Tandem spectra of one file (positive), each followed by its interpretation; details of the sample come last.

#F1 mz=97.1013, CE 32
55.055 100 C4H7+ loss of C3H6
69.045 48
69.070 20 C5H9+ loss of C2H4
79.054 19
69.034 11
70.065 9
55.019 8
64.928 6
52.034 4
67.054 4 C5H7+ loss of C2H6
-> The ion is C7H13+. Confidence 0.99. Elutes at 661 s.

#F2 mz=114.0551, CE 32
114.053 100
82.029 81 C4H4NO+ loss of CH4O
79.054 43
96.081 42
69.070 42
68.050 36 C4H6N+ loss of CH2O2
86.060 32 C4H8NO+ loss of CO
86.071 29
96.044 22 C5H6NO+ loss of H2O
97.065 19
-> Likely formula C5H7NO2 ([M+H]+, ion C5H8NO2+). Confidence 0.97. Elutes at 657 s.
Ranked candidates for C5H7NO2 [M+H]+: N-Methylsuccinimide, CN1C(=O)CCC1=O: 12% | none of these: 88%

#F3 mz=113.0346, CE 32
113.035 100 C4H5N2O2+ precursor
70.029 25 C3H4NO+ loss of HNCO
96.008 16 C4H2NO2+ loss of NH3
69.045 7 C3H5N2+ loss of CO2
67.055 4
82.029 3
95.049 3
68.050 3
95.085 3
95.024 2 C4H3N2O+ loss of H2O
-> Likely formula C4H4N2O2 ([M+H]+, ion C4H5N2O2+). Class: Diazines. Confidence 0.99. Elutes at 610 s.
Ranked candidates for C4H4N2O2 [M+H]+: Uracil, O=c1cc[nH]c(=O)[nH]1: 48% | none of these: 52%

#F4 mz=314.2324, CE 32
85.029 100 C4H5O2+
314.232 94 C17H32NO4+ precursor
300.062 38
255.161 19
282.051 9
284.029 9
153.129 8
60.081 6 C3H10N+
301.062 5
97.066 4
-> acylcarnitine; CAR 10:1; C17H31NO4; [M+H]+. Double-bond position and branching are not determined. Elutes at 626 s.

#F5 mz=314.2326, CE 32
85.028 100 C4H5O2+
314.232 83 C17H32NO4+ precursor
255.161 13
300.057 11
60.081 10 C3H10N+
144.101 4
287.138 3
69.070 3
282.057 3
301.057 3
-> Level 3: CAR 10:1 | C17H31NO4 | [M+H]+. The chain is known only by its carbons and double bonds. Elutes at 648 s.

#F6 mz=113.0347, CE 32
113.035 100 C4H5N2O2+ precursor
70.029 18 C3H4NO+ loss of HNCO
96.008 14 C4H2NO2+ loss of NH3
69.045 8 C3H5N2+ loss of CO2
82.029 3
67.054 3
68.050 2
96.044 2
95.024 2 C4H3N2O+ loss of H2O
95.049 2
-> Likely formula C4H4N2O2 ([M+H]+, ion C4H5N2O2+). Class: Diazines. Confidence 0.99. Elutes at 633 s.
Ranked candidates for C4H4N2O2 [M+H]+: Uracil, O=c1cc[nH]c(=O)[nH]1: 48% | none of these: 52%

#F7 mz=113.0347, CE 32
113.035 100 C4H5N2O2+ precursor
70.029 19 C3H4NO+ loss of HNCO
96.008 14 C4H2NO2+ loss of NH3
69.045 7 C3H5N2+ loss of CO2
67.054 3
68.049 3
95.024 3 C4H3N2O+ loss of H2O
82.028 3
70.065 2
95.049 2
-> Likely formula C4H4N2O2 ([M+H]+, ion C4H5N2O2+). Class: Diazines. Confidence 0.99. Elutes at 628 s.
Ranked candidates for C4H4N2O2 [M+H]+: Uracil, O=c1cc[nH]c(=O)[nH]1: 47% | none of these: 53%

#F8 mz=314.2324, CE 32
85.028 100 C4H5O2+
314.237 68
255.159 33 C14H23O4+ loss of C3H9N
300.064 30
153.128 18 C10H17O+
171.137 11 C10H19O2+
268.173 8
282.053 7
301.059 6
60.081 5 C3H10N+
-> Lipid: CAR 10:1 (C17H31NO4, [M+H]+). The chain is known only by its carbons and double bonds. Elutes at 656 s.

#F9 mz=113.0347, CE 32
113.035 100 C4H5N2O2+ precursor
70.029 20 C3H4NO+ loss of HNCO
96.008 14 C4H2NO2+ loss of NH3
69.044 7 C3H5N2+ loss of CO2
67.054 4
82.029 3
95.049 3
71.049 3
81.045 2
95.024 2 C4H3N2O+ loss of H2O
-> Likely formula C4H4N2O2 ([M+H]+, ion C4H5N2O2+). Class: Diazines. Confidence 0.99. Elutes at 647 s.
Ranked candidates for C4H4N2O2 [M+H]+: Uracil, O=c1cc[nH]c(=O)[nH]1: 47% | none of these: 53%

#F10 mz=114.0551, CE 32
114.053 100
82.029 99 C4H4NO+ loss of CH4O
96.081 52
69.070 51
79.054 46
68.049 44 C4H6N+ loss of CH2O2
86.072 33
86.060 27 C4H8NO+ loss of CO
97.065 19
96.045 16 C5H6NO+ loss of H2O
-> Likely formula C5H7NO2 ([M+H]+, ion C5H8NO2+). Confidence 0.97. Elutes at 630 s.
Ranked candidates for C5H7NO2 [M+H]+: N-Methylsuccinimide, CN1C(=O)CCC1=O: 12% | none of these: 88%

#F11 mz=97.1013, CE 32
55.055 100 C4H7+ loss of C3H6
69.045 38
69.070 19 C5H9+ loss of C2H4
79.054 14
70.065 6
69.035 5
67.055 5 C5H7+ loss of C2H6
97.101 5 C7H13+ precursor
64.928 5
53.039 4 C4H5+ loss of C3H8
-> The ion is C7H13+. May be an in-source fragment. Confidence 0.99. Elutes at 647 s.

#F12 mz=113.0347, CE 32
113.035 100 C4H5N2O2+ precursor
70.029 22 C3H4NO+ loss of HNCO
96.008 14 C4H2NO2+ loss of NH3
69.045 8 C3H5N2+ loss of CO2
85.076 4
67.054 3
82.029 3
95.049 3
95.024 3 C4H3N2O+ loss of H2O
96.045 2
-> Likely formula C4H4N2O2 ([M+H]+, ion C4H5N2O2+). Class: Diazines. Confidence 0.99. Elutes at 675 s.
Ranked candidates for C4H4N2O2 [M+H]+: Uracil, O=c1cc[nH]c(=O)[nH]1: 47% | none of these: 53%

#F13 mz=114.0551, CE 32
114.053 100
82.029 93 C4H4NO+ loss of CH4O
96.081 60
79.054 50
69.070 46
86.060 46 C4H8NO+ loss of CO
68.050 37 C4H6N+ loss of CH2O2
86.071 27
97.065 27
96.045 23 C5H6NO+ loss of H2O
-> Likely formula C5H7NO2 ([M+H]+, ion C5H8NO2+). Confidence 0.97. Elutes at 671 s.
Ranked candidates for C5H7NO2 [M+H]+: N-Methylsuccinimide, CN1C(=O)CCC1=O: 12% | none of these: 88%

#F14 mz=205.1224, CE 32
163.075 100 C10H11O2+ loss of C3H6
159.117 73 C12H15+ loss of CH2O2
190.997 57
191.971 32
145.967 28
177.956 27
107.049 24 C7H7O+ loss of C6H10O
205.124 22 C13H17O2+ precursor
127.956 21
172.986 19
-> The ion is C13H17O2+. Confidence 0.97. Elutes at 622 s.

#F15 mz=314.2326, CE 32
85.028 100 C4H5O2+
314.233 91 C17H32NO4+ precursor
300.061 38
255.160 30 C14H23O4+ loss of C3H9N
301.062 13
153.128 11 C10H17O+
282.053 9
284.033 9
84.960 7
60.081 6 C3H10N+
-> Level 3: CAR 10:1 | C17H31NO4 | [M+H]+. Double-bond position and branching are not determined. Elutes at 622 s.

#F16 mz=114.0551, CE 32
114.053 100
82.029 80 C4H4NO+ loss of CH4O
79.054 39
96.080 36
69.070 31
68.049 25 C4H6N+ loss of CH2O2
86.060 25 C4H8NO+ loss of CO
86.071 20
96.044 17 C5H6NO+ loss of H2O
97.064 13
-> Likely formula C5H7NO2 ([M+H]+, ion C5H8NO2+). Confidence 0.97. Elutes at 640 s.
Ranked candidates for C5H7NO2 [M+H]+: N-Methylsuccinimide, CN1C(=O)CCC1=O: 12% | none of these: 88%

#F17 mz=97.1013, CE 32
55.055 100 C4H7+ loss of C3H6
69.045 40
69.070 21 C5H9+ loss of C2H4
79.054 17
70.065 9
69.034 8
55.018 8
67.055 7 C5H7+ loss of C2H6
95.024 5
97.102 4 C7H13+ precursor
-> The ion is C7H13+. Confidence 0.99. Elutes at 651 s.

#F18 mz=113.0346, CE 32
113.035 100 C4H5N2O2+ precursor
70.029 21 C3H4NO+ loss of HNCO
96.008 15 C4H2NO2+ loss of NH3
69.045 10 C3H5N2+ loss of CO2
68.050 4
67.054 3
82.029 3
96.044 3
85.076 3
95.024 2 C4H3N2O+ loss of H2O
-> Likely formula C4H4N2O2 ([M+H]+, ion C4H5N2O2+). Class: Diazines. Confidence 0.99. Elutes at 657 s.
Ranked candidates for C4H4N2O2 [M+H]+: Uracil, O=c1cc[nH]c(=O)[nH]1: 48% | none of these: 52%

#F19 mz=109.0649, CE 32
67.054 100 C5H7+ loss of C2H2O
109.064 80 C7H9O+ precursor
81.070 46 C6H9+ loss of CO
94.041 32 C6H6O+•
106.943 17
81.033 11 C5H5O+ loss of C2H4
79.054 9 C6H7+ loss of CH2O
53.039 9 C4H5+ loss of C3H4O
60.938 8
82.065 7
-> Likely formula C7H8O ([M+H]+, ion C7H9O+). Confidence 0.97. Elutes at 635 s.

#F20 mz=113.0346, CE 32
113.035 100 C4H5N2O2+ precursor
70.029 22 C3H4NO+ loss of HNCO
96.008 14 C4H2NO2+ loss of NH3
69.045 6 C3H5N2+ loss of CO2
82.029 3
67.055 3
95.049 3
95.024 3 C4H3N2O+ loss of H2O
57.034 2 C3H5O+ loss of CN2O
85.076 2
-> Likely formula C4H4N2O2 ([M+H]+, ion C4H5N2O2+). Class: Diazines. Confidence 0.98. Elutes at 620 s.
Ranked candidates for C4H4N2O2 [M+H]+: Uracil, O=c1cc[nH]c(=O)[nH]1: 47% | none of these: 53%

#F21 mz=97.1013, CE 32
55.055 100 C4H7+ loss of C3H6
69.045 39
69.070 21 C5H9+ loss of C2H4
79.055 17
69.034 9
70.065 8
67.055 5 C5H7+ loss of C2H6
55.018 5
53.002 4
97.101 4 C7H13+ precursor
-> The ion is C7H13+. Confidence 0.99. Elutes at 656 s.

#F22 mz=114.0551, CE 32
114.053 100
82.029 94 C4H4NO+ loss of CH4O
69.070 46
68.050 43 C4H6N+ loss of CH2O2
79.054 40
96.081 39
86.060 34 C4H8NO+ loss of CO
86.072 33
55.055 29 C4H7+ loss of CHNO2
97.065 20
-> Likely formula C5H7NO2 ([M+H]+, ion C5H8NO2+). Confidence 0.97. Elutes at 626 s.
Ranked candidates for C5H7NO2 [M+H]+: N-Methylsuccinimide, CN1C(=O)CCC1=O: 12% | none of these: 88%

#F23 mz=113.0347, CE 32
113.035 100 C4H5N2O2+ precursor
70.029 20 C3H4NO+ loss of HNCO
96.008 14 C4H2NO2+ loss of NH3
69.045 8 C3H5N2+ loss of CO2
95.049 4
82.029 4
67.054 4
85.076 3
70.066 3
95.086 3
-> Likely formula C4H4N2O2 ([M+H]+, ion C4H5N2O2+). Class: Diazines. Confidence 1.00. Elutes at 652 s.
Ranked candidates for C4H4N2O2 [M+H]+: Uracil, O=c1cc[nH]c(=O)[nH]1: 48% | none of these: 52%

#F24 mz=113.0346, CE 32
113.035 100 C4H5N2O2+ precursor
70.029 20 C3H4NO+ loss of HNCO
96.008 16 C4H2NO2+ loss of NH3
69.045 6 C3H5N2+ loss of CO2
67.054 4
82.029 3
95.049 2
95.024 2 C4H3N2O+ loss of H2O
85.076 2
71.049 2
-> Likely formula C4H4N2O2 ([M+H]+, ion C4H5N2O2+). Class: Diazines. Confidence 1.00. Elutes at 662 s.
Ranked candidates for C4H4N2O2 [M+H]+: Uracil, O=c1cc[nH]c(=O)[nH]1: 48% | none of these: 52%

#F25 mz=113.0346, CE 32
113.035 100 C4H5N2O2+ precursor
70.029 19 C3H4NO+ loss of HNCO
96.008 14 C4H2NO2+ loss of NH3
69.045 6 C3H5N2+ loss of CO2
82.029 4
67.054 3
95.049 2
69.070 2
95.024 2 C4H3N2O+ loss of H2O
68.050 2
-> Likely formula C4H4N2O2 ([M+H]+, ion C4H5N2O2+). Class: Diazines. Confidence 0.99. Elutes at 624 s.
Ranked candidates for C4H4N2O2 [M+H]+: Uracil, O=c1cc[nH]c(=O)[nH]1: 48% | none of these: 52%

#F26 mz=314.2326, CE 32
85.028 100 C4H5O2+
314.232 85 C17H32NO4+ precursor
255.158 17 C14H23O4+ loss of C3H9N
300.061 12
60.081 9 C3H10N+
144.102 3
153.127 3 C10H17O+
301.059 3
282.053 3
69.070 3
-> C17H32NO4, seen as [M]+: CAR 10:1. Compound class: acylcarnitine. Elutes at 631 s.

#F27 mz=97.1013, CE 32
55.055 100 C4H7+ loss of C3H6
69.045 59
69.070 26 C5H9+ loss of C2H4
79.054 20
69.034 12
64.928 10
70.065 9
55.018 8
80.050 7
95.024 7
-> The ion is C7H13+. Confidence 0.99. Elutes at 666 s.

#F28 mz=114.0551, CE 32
114.053 100
82.029 95 C4H4NO+ loss of CH4O
69.070 48
68.050 48 C4H6N+ loss of CH2O2
79.054 44
86.060 38 C4H8NO+ loss of CO
86.072 36
96.081 32
96.045 21 C5H6NO+ loss of H2O
55.019 18 C3H3O+ loss of C2H5NO
-> Likely formula C5H7NO2 ([M+H]+, ion C5H8NO2+). Confidence 0.97. Elutes at 617 s.
Ranked candidates for C5H7NO2 [M+H]+: N-Methylsuccinimide, CN1C(=O)CCC1=O: 12% | none of these: 88%

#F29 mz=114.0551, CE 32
114.053 100
82.029 84 C4H4NO+ loss of CH4O
68.050 45 C4H6N+ loss of CH2O2
96.081 42
79.054 40
69.070 36
86.071 29
86.060 24 C4H8NO+ loss of CO
55.018 19 C3H3O+ loss of C2H5NO
72.045 18 C3H6NO+ loss of C2H2O
-> Likely formula C5H7NO2 ([M+H]+, ion C5H8NO2+). Confidence 0.97. Elutes at 677 s.
Ranked candidates for C5H7NO2 [M+H]+: N-Methylsuccinimide, CN1C(=O)CCC1=O: 12% | none of these: 88%

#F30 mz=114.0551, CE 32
114.053 100
82.029 94 C4H4NO+ loss of CH4O
79.054 44
96.081 43
68.050 42 C4H6N+ loss of CH2O2
69.070 38
86.071 30
86.060 25 C4H8NO+ loss of CO
97.065 20
96.045 15 C5H6NO+ loss of H2O
-> Likely formula C5H7NO2 ([M+H]+, ion C5H8NO2+). Confidence 0.97. Elutes at 621 s.
Ranked candidates for C5H7NO2 [M+H]+: N-Methylsuccinimide, CN1C(=O)CCC1=O: 12% | none of these: 88%

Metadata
Source: Homo sapiens
Mass spectrometer: Thermo Q Exactive HF-X Orbitrap
Run type: standard
Material: NIST SRM 1950 blood plasma
This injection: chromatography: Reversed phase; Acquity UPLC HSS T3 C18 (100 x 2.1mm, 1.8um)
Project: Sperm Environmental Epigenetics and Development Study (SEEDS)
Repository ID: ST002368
